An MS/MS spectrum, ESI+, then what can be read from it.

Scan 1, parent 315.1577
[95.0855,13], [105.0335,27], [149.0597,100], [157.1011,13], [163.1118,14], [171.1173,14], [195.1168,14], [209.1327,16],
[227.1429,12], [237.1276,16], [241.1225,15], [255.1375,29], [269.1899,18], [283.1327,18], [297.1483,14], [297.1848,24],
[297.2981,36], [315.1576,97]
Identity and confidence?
Composition C17H24NaO4+; not identified further. This ion alone may not settle the call. Retention time: 5.7 min.

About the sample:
Source given for the study: environmental samples
Instrument: Q Exactive
Sample: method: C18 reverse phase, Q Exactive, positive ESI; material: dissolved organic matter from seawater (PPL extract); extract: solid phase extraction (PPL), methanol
Dataset: Lab ETNP 2017 and 2018
